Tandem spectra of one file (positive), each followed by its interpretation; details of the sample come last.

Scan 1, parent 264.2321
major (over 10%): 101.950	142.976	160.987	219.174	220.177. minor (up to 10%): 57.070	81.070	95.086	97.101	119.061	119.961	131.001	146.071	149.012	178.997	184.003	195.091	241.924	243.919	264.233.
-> Composition C17H30NO+; not identified further. Likely class: Benzene and substituted derivatives. Confidence 0.92. tR 2152 s.
Peak formulas, by exact mass: 219.174 C15H23O+ (loss of C2H7N); 264.233 C17H30NO+ (precursor)

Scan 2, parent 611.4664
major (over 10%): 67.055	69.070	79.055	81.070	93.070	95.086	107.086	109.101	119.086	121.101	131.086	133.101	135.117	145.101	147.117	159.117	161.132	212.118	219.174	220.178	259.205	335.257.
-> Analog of DG 36:6; mass difference -2.0157, -H2. Likely C39H62O5, observed as [M+H]+. Probably two fewer hydrogens (one more ring or double bond); the site is not known. Treat the relationship as a lead only. tR 2146 s.
Peak formulas, by exact mass: 67.055 C5H7+; 69.070 C5H9+; 79.055 C6H7+; 81.070 C6H9+; 93.070 C7H9+; 95.086 C7H11+; 107.086 C8H11+; 109.101 C8H13+; 119.086 C9H11+; 121.101 C9H13+; 131.086 C10H11+; 133.101 C10H13+; 135.117 C10H15+; 145.101 C11H13+; 147.117 C11H15+; 159.117 C12H15+; 161.132 C12H17+; 259.205 C18H27O+

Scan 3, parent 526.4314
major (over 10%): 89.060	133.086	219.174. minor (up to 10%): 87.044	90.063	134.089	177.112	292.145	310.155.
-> Likely formula C27H56O8 ([M+NH4]+, ion C27H60NO8+). Likely class: Organooxygen compounds. Confidence 0.96. tR 2161 s.
Peak formulas, by exact mass: 219.174 C15H23O+
Possible structures for C27H56O8 [M+NH4]+ (probability): CCCCCCCCCCCCCOCCOCCOCCOCCOCCOCCOCCO, p=0.19; CCCCCCCCCCCC(C)OCCOCCOCCOCCOCCOCCOCCO (in silico), p=0.10; not listed, p=0.71

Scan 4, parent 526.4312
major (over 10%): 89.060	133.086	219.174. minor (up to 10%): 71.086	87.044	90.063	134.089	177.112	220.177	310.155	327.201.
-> Likely formula C27H56O8 ([M+NH4]+, ion C27H60NO8+). Confidence 0.95. tR 2172 s.
Peak formulas, by exact mass: 219.174 C15H23O+
Possible structures for C27H56O8 [M+NH4]+ (probability): CCCCCCCCCCCCCOCCOCCOCCOCCOCCOCCOCCO, p=0.19; CCCCCCCCCCCC(C)OCCOCCOCCOCCOCCOCCOCCO (in silico), p=0.10; not listed, p=0.71

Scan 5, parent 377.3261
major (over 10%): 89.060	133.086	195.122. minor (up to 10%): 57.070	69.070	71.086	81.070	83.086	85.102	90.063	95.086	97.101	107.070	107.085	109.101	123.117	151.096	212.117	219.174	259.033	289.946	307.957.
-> Likely formula C21H44O5 ([M+H]+, ion C21H45O5+). Likely class: Organooxygen compounds. Confidence 0.94. tR 2152 s.
Peak formulas, by exact mass: 57.070 C4H9+; 71.086 C5H11+; 83.086 C6H11+; 97.101 C7H13+; 107.070 C4H11O3+; 151.096 C6H15O4+; 195.122 C8H19O5+
Possible structures for C21H44O5 [M+H]+ (probability): 2-[2-[2-(2-tridecoxyethoxy)ethoxy]ethoxy]ethanol, CCCCCCCCCCCCCOCCOCCOCCOCCO, p=0.54; not listed, p=0.46

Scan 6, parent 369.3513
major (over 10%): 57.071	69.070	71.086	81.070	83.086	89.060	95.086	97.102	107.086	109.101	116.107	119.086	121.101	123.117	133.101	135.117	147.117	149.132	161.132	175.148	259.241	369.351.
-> Composition C27H45+; not identified further. Likely class: Steroids and steroid derivatives. Confidence 1.00. tR 2148 s.
Peak formulas, by exact mass: 57.071 C4H9+; 69.070 C5H9+; 71.086 C5H11+; 81.070 C6H9+; 83.086 C6H11+; 95.086 C7H11+; 97.102 C7H13+; 107.086 C8H11+; 109.101 C8H13+; 119.086 C9H11+; 121.101 C9H13+; 123.117 C9H15+; 133.101 C10H13+; 135.117 C10H15+; 147.117 C11H15+; 149.132 C11H17+; 161.132 C12H17+; 175.148 C13H19+; 369.351 C27H45+ (precursor)
Possible structures (probability): Cholestan-3-One, CC(C)CCCC(C)C1CCC2C3CCC4CC(=O)CCC4(C)C3CCC12C as [M+H-H2O]+, p=0.18; 5-beta-cholestan-3-beta,6-beta-diol, CC(C)CCCC(C)C1CCC2C3CC(O)C4CC(O)CCC4(C)C3CCC12C as [M+H-2H2O]+, p=0.07; 5beta-cholestane-3alpha,7alpha-diol, CC(C)CCCC(C)C1CCC2C3C(O)CC4CC(O)CCC4(C)C3CCC12C as [M+H-2H2O]+, p=0.06; 5alpha-Hydroxycholesterol, CC(C)CCCC(C)C1CCC2C3CCC4(O)CC(O)CCC4(C)C3CCC12C as [M+H-2H2O]+, p=0.06; CC(C)CCCC(C)C1CCC2C3CCC4CC(O)CC(O)C4(C)C3CCC12C as [M+H-2H2O]+, p=0.05; not listed, p=0.58

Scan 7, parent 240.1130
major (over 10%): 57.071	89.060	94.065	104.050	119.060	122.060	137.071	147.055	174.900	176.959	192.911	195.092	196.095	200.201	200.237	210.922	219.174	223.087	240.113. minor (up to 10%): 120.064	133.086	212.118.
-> Likely formula C14H13N3O ([M+H]+, ion C14H14N3O+). Confidence 0.95. tR 2173 s.
Peak formulas, by exact mass: 57.071 C4H9+; 94.065 C6H8N+; 104.050 C7H6N+; 119.060 C7H7N2+; 122.060 C7H8NO+; 137.071 C7H9N2O+; 147.055 C8H7N2O+ (loss of C6H7N); 195.092 C13H11N2+ (loss of CH3NO); 212.118 C13H14N3+ (loss of CO); 223.087 C14H11N2O+ (loss of NH3); 240.113 C14H14N3O+ (precursor)

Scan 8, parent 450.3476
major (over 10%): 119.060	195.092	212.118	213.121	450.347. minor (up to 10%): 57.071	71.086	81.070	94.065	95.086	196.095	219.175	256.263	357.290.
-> Likely formula C29H43N3O ([M+H]+, ion C29H44N3O+). Confidence 0.93. tR 2137 s.
Peak formulas, by exact mass: 94.065 C6H8N+; 119.060 C7H7N2+; 195.092 C13H11N2+; 212.118 C13H14N3+; 256.263 C16H34NO+; 450.347 C29H44N3O+ (precursor)
Possible structures for C29H43N3O [M+H]+ (probability): CCCCCCCCCCCCCCCC(=O)NC(=Nc1ccccc1)Nc1ccccc1 (in silico), p=0.22; not listed, p=0.78

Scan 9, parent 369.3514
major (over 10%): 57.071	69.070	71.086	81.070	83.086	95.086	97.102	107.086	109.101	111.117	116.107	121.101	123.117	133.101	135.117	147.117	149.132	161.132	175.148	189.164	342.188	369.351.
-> Composition C27H45+; not identified further. Likely class: Steroids and steroid derivatives. Confidence 1.00. tR 2159 s.
Peak formulas, by exact mass: 57.071 C4H9+; 69.070 C5H9+; 71.086 C5H11+; 81.070 C6H9+; 83.086 C6H11+; 95.086 C7H11+; 97.102 C7H13+; 107.086 C8H11+; 109.101 C8H13+; 111.117 C8H15+; 121.101 C9H13+; 123.117 C9H15+; 133.101 C10H13+; 135.117 C10H15+; 147.117 C11H15+; 149.132 C11H17+; 161.132 C12H17+; 175.148 C13H19+; 189.164 C14H21+; 369.351 C27H45+ (precursor)

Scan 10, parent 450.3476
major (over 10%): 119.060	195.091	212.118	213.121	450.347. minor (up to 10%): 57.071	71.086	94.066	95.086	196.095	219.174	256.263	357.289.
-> Likely formula C29H43N3O ([M+H]+, ion C29H44N3O+). Confidence 0.93. tR 2148 s.
Peak formulas, by exact mass: 94.066 C6H8N+; 119.060 C7H7N2+; 195.091 C13H11N2+; 212.118 C13H14N3+; 450.347 C29H44N3O+ (precursor)
Possible structures for C29H43N3O [M+H]+ (probability): CCCCCCCCCCCCCCCC(=O)NC(=Nc1ccccc1)Nc1ccccc1 (in silico), p=0.22; not listed, p=0.78

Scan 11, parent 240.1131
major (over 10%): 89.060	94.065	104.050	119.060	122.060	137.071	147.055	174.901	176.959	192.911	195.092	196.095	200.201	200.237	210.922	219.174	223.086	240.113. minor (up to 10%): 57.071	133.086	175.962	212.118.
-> Likely formula C14H13N3O ([M+H]+, ion C14H14N3O+). Confidence 0.95. tR 2162 s.
Peak formulas, by exact mass: 57.071 C4H9+; 94.065 C6H8N+; 104.050 C7H6N+; 119.060 C7H7N2+; 122.060 C7H8NO+; 137.071 C7H9N2O+; 147.055 C8H7N2O+ (loss of C6H7N); 195.092 C13H11N2+ (loss of CH3NO); 212.118 C13H14N3+ (loss of CO); 223.086 C14H11N2O+ (loss of NH3); 240.113 C14H14N3O+ (precursor)

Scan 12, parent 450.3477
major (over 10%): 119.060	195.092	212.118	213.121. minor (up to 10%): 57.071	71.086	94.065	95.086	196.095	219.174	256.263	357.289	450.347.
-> Likely formula C29H43N3O ([M+H]+, ion C29H44N3O+). Confidence 0.93. tR 2159 s.
Peak formulas, by exact mass: 94.065 C6H8N+; 119.060 C7H7N2+; 195.092 C13H11N2+; 212.118 C13H14N3+; 256.263 C16H34NO+; 357.289 C23H37N2O+ (loss of C6H7N); 450.347 C29H44N3O+ (precursor)
Possible structures for C29H43N3O [M+H]+ (probability): CCCCCCCCCCCCCCCC(=O)NC(=Nc1ccccc1)Nc1ccccc1 (in silico), p=0.22; not listed, p=0.78

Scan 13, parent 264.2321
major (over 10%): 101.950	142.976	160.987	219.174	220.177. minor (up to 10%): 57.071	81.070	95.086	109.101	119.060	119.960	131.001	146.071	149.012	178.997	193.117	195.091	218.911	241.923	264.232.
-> Composition C17H30NO+; not identified further. Likely class: Benzene and substituted derivatives. Confidence 0.92. tR 2163 s.
Peak formulas, by exact mass: 219.174 C15H23O+ (loss of C2H7N); 264.232 C17H30NO+ (precursor)

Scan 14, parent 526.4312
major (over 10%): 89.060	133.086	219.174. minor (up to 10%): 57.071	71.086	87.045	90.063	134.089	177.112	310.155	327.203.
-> Likely formula C27H56O8 ([M+NH4]+, ion C27H60NO8+). Confidence 0.96. tR 2150 s.
Peak formulas, by exact mass: 219.174 C15H23O+
Possible structures for C27H56O8 [M+NH4]+ (probability): CCCCCCCCCCCCCOCCOCCOCCOCCOCCOCCOCCO, p=0.19; CCCCCCCCCCCC(C)OCCOCCOCCOCCOCCOCCOCCO (in silico), p=0.10; not listed, p=0.71

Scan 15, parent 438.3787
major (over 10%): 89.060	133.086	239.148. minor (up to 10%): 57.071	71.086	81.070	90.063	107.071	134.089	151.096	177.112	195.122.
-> Likely formula C23H48O6 ([M+NH4]+, ion C23H52NO6+). Likely class: Organooxygen compounds. Confidence 0.95. tR 2172 s.
Peak formulas, by exact mass: 151.096 C6H15O4+; 195.122 C8H19O5+; 239.148 C10H23O6+
Possible structures for C23H48O6 [M+NH4]+ (probability): 2-[2-[2-[2-(2-tridecoxyethoxy)ethoxy]ethoxy]ethoxy]ethanol, CCCCCCCCCCCCCOCCOCCOCCOCCOCCO, p=0.14; CCCCCCCCCCCC(C)OCCOCCOCCOCCOCCO (in silico), p=0.09; CCCCCCCC(CCCCC)OCCOCCOCCOCCOCCO, p=0.03; not listed, p=0.74

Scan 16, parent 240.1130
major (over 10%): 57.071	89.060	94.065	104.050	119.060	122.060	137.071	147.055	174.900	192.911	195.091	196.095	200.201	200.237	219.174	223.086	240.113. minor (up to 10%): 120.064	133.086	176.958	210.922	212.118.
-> Likely formula C14H13N3O ([M+H]+, ion C14H14N3O+). Confidence 0.95. tR 2151 s.
Peak formulas, by exact mass: 57.071 C4H9+; 94.065 C6H8N+; 104.050 C7H6N+; 119.060 C7H7N2+; 122.060 C7H8NO+; 137.071 C7H9N2O+; 147.055 C8H7N2O+ (loss of C6H7N); 195.091 C13H11N2+ (loss of CH3NO); 212.118 C13H14N3+ (loss of CO); 223.086 C14H11N2O+ (loss of NH3); 240.113 C14H14N3O+ (precursor)

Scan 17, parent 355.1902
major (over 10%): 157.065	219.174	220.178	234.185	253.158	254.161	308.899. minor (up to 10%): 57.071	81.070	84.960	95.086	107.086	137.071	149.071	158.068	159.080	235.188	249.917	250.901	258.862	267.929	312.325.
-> Likely formula C22H26O4 ([M+H]+, ion C22H27O4+). Likely class: Steroids and steroid derivatives. Confidence 0.96. tR 2154 s.
Peak formulas, by exact mass: 57.071 C4H9+; 81.070 C6H9+; 95.086 C7H11+; 107.086 C8H11+; 157.065 C11H9O+; 159.080 C11H11O+; 219.174 C15H23O+; 253.158 C18H21O+
Possible structures for C22H26O4 [M+H]+ (probability): CC(=O)Oc1ccc2c(c1)C=CC1C2CCC2(C)C(OC(C)=O)CCC12 (in silico), p=0.13; not listed, p=0.87

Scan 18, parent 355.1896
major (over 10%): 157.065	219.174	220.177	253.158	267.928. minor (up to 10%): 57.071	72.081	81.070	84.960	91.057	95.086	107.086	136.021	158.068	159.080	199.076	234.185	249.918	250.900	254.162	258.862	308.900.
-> Likely formula C22H26O4 ([M+H]+, ion C22H27O4+). Confidence 0.96. tR 2139 s.
Peak formulas, by exact mass: 57.071 C4H9+; 81.070 C6H9+; 95.086 C7H11+; 107.086 C8H11+; 157.065 C11H9O+; 159.080 C11H11O+; 199.076 C13H11O2+; 219.174 C15H23O+; 253.158 C18H21O+
Possible structures for C22H26O4 [M+H]+ (probability): CC(=O)Oc1ccc2c(c1)C=CC1C2CCC2(C)C(OC(C)=O)CCC12 (in silico), p=0.13; not listed, p=0.87

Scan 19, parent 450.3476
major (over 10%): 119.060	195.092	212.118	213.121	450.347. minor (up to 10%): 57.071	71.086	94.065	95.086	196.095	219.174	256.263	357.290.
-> Likely formula C29H43N3O ([M+H]+, ion C29H44N3O+). Confidence 0.93. tR 2169 s.
Peak formulas, by exact mass: 94.065 C6H8N+; 119.060 C7H7N2+; 195.092 C13H11N2+; 212.118 C13H14N3+; 357.290 C23H37N2O+ (loss of C6H7N); 450.347 C29H44N3O+ (precursor)
Possible structures for C29H43N3O [M+H]+ (probability): CCCCCCCCCCCCCCCC(=O)NC(=Nc1ccccc1)Nc1ccccc1 (in silico), p=0.22; not listed, p=0.78

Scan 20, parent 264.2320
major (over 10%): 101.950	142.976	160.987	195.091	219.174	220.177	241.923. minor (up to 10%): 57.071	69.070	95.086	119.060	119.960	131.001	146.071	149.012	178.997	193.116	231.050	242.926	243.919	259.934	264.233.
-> Composition C17H30NO+; not identified further. Likely class: Benzene and substituted derivatives. Confidence 0.92. tR 2141 s.
Peak formulas, by exact mass: 219.174 C15H23O+ (loss of C2H7N); 264.233 C17H30NO+ (precursor)

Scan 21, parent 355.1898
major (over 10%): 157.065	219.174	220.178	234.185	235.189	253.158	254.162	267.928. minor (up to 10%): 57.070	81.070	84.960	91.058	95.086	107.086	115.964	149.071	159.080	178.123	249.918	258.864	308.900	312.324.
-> Likely formula C22H26O4 ([M+H]+, ion C22H27O4+). Likely class: Steroids and steroid derivatives. Confidence 0.96. tR 2165 s.
Peak formulas, by exact mass: 57.070 C4H9+; 81.070 C6H9+; 95.086 C7H11+; 107.086 C8H11+; 157.065 C11H9O+; 159.080 C11H11O+; 219.174 C15H23O+; 253.158 C18H21O+
Possible structures for C22H26O4 [M+H]+ (probability): CC(=O)Oc1ccc2c(c1)C=CC1C2CCC2(C)C(OC(C)=O)CCC12 (in silico), p=0.13; not listed, p=0.87

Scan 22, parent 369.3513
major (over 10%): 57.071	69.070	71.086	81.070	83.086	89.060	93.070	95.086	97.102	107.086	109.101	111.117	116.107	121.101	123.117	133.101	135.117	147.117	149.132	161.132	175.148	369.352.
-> Composition C27H45+; not identified further. Likely class: Steroids and steroid derivatives. Confidence 1.00. tR 2137 s.
Peak formulas, by exact mass: 57.071 C4H9+; 69.070 C5H9+; 71.086 C5H11+; 81.070 C6H9+; 83.086 C6H11+; 93.070 C7H9+; 95.086 C7H11+; 97.102 C7H13+; 107.086 C8H11+; 109.101 C8H13+; 111.117 C8H15+; 121.101 C9H13+; 123.117 C9H15+; 133.101 C10H13+; 135.117 C10H15+; 147.117 C11H15+; 149.132 C11H17+; 161.132 C12H17+; 175.148 C13H19+; 369.352 C27H45+ (precursor)
Possible structures (probability): Cholestan-3-One, CC(C)CCCC(C)C1CCC2C3CCC4CC(=O)CCC4(C)C3CCC12C as [M+H-H2O]+, p=0.18; 5-beta-cholestan-3-beta,6-beta-diol, CC(C)CCCC(C)C1CCC2C3CC(O)C4CC(O)CCC4(C)C3CCC12C as [M+H-2H2O]+, p=0.07; 5beta-cholestane-3alpha,7alpha-diol, CC(C)CCCC(C)C1CCC2C3C(O)CC4CC(O)CCC4(C)C3CCC12C as [M+H-2H2O]+, p=0.06; 5alpha-Hydroxycholesterol, CC(C)CCCC(C)C1CCC2C3CCC4(O)CC(O)CCC4(C)C3CCC12C as [M+H-2H2O]+, p=0.06; CC(C)CCCC(C)C1CCC2C3CCC4CC(O)CC(O)C4(C)C3CCC12C as [M+H-2H2O]+, p=0.05; not listed, p=0.58

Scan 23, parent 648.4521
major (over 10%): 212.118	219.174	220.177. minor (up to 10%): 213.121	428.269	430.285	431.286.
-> No confident match or formula. tR 2169 s.

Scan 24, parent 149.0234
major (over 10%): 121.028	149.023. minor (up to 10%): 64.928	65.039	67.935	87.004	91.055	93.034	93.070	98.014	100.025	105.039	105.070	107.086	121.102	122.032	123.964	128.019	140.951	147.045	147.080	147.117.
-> Composition C8H5O3+; not identified further. May be an in-source fragment. Confidence 0.99. tR 2143 s.
Peak formulas, by exact mass: 65.039 C5H5+ (loss of C3O3); 93.034 C6H5O+ (loss of C2O2); 121.028 C7H5O2+ (loss of CO); 149.023 C8H5O3+ (precursor)

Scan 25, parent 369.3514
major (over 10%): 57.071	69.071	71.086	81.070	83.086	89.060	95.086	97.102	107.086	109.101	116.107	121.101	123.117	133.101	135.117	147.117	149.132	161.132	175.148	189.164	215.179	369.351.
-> Composition C27H45+; not identified further. Likely class: Steroids and steroid derivatives. Confidence 1.00. tR 2169 s.
Peak formulas, by exact mass: 57.071 C4H9+; 69.071 C5H9+; 71.086 C5H11+; 81.070 C6H9+; 83.086 C6H11+; 95.086 C7H11+; 97.102 C7H13+; 107.086 C8H11+; 109.101 C8H13+; 121.101 C9H13+; 123.117 C9H15+; 133.101 C10H13+; 135.117 C10H15+; 147.117 C11H15+; 149.132 C11H17+; 161.132 C12H17+; 175.148 C13H19+; 189.164 C14H21+; 215.179 C16H23+; 369.351 C27H45+ (precursor)
Possible structures (probability): Cholestan-3-One, CC(C)CCCC(C)C1CCC2C3CCC4CC(=O)CCC4(C)C3CCC12C as [M+H-H2O]+, p=0.18; 5-beta-cholestan-3-beta,6-beta-diol, CC(C)CCCC(C)C1CCC2C3CC(O)C4CC(O)CCC4(C)C3CCC12C as [M+H-2H2O]+, p=0.07; 5beta-cholestane-3alpha,7alpha-diol, CC(C)CCCC(C)C1CCC2C3C(O)CC4CC(O)CCC4(C)C3CCC12C as [M+H-2H2O]+, p=0.06; 5alpha-Hydroxycholesterol, CC(C)CCCC(C)C1CCC2C3CCC4(O)CC(O)CCC4(C)C3CCC12C as [M+H-2H2O]+, p=0.06; CC(C)CCCC(C)C1CCC2C3CCC4CC(O)CC(O)C4(C)C3CCC12C as [M+H-2H2O]+, p=0.05; not listed, p=0.58

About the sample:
Organism: Nelumbo nucifera
MS platform: Q Exactive
Study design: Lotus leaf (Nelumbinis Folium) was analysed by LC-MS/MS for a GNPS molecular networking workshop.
This injection: material: leaf; method: Q Exactive
Dataset: Workshop molecular network
Repository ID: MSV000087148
